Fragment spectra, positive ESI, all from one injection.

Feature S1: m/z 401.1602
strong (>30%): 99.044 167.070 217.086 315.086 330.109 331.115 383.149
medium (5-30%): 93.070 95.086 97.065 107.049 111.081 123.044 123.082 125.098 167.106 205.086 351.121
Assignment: C22H26O8, seen as [M+H-H2O]+; assigned to syringaresinol, COc1cc(C2OCC3C(c4cc(OC)c(O)c(OC)c4)OCC23)cc(OC)c1O. (p = 0.92). Retention time: 3.5 min.
Structure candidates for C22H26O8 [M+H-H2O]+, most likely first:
92% syringaresinol, COc1cc(C2OCC3C(c4cc(OC)c(O)c(OC)c4)OCC23)cc(OC)c1O
8% other

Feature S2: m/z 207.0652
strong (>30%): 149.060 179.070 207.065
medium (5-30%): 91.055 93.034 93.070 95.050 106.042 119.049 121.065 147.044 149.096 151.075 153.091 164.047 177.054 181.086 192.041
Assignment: Fragments: 179.070 C10H11O3+, 149.060 C9H9O2+. The ion is C11H11O4+. (p = 1.00). Retention time: 3.5 min.

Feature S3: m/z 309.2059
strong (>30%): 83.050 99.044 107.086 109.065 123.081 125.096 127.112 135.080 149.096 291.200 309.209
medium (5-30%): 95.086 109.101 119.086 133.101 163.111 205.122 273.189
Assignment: The ion is C18H29O4+. (p = 1.00). Retention time: 3.5 min.

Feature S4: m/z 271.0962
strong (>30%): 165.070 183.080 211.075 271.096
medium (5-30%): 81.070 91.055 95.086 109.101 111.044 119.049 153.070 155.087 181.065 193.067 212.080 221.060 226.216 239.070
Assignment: Main product ions: 221.060 C15H9O2+, 211.075 C14H11O2+, 183.080 C13H11O+, 165.070 C13H9+, 119.049 C8H7O+, 91.055 C7H7+. Ion C16H15O4+, likely [M+H]+ of C16H14O4; structure open. Class: Stilbenes. (p = 0.91). Retention time: 3.6 min.
Structure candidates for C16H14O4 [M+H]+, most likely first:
12% COc1cc(C=Cc2ccc(O)c(C=O)c2)ccc1O
5% COc1cc(C=Cc2ccc(O)cc2)cc(C=O)c1O (in silico)
83% other

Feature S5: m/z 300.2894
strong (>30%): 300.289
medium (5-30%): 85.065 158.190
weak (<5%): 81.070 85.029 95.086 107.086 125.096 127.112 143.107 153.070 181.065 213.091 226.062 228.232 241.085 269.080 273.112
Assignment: Fragments: 158.190 C10H24N+, 143.107 C8H15O2+, 125.096 C8H13O+, 107.086 C8H11+, 85.065 C5H9O+, 85.029 C4H5O2+. The ion is C18H38NO2+. (p = 0.96). Retention time: 3.6 min.

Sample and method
Listed for the study as a whole: Homo sapiens, environmental samples
Mass spectrometer: Orbitrap (Q-Exactive)
Study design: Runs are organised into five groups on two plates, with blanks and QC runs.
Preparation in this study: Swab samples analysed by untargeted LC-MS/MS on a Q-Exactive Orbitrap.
Material: swab
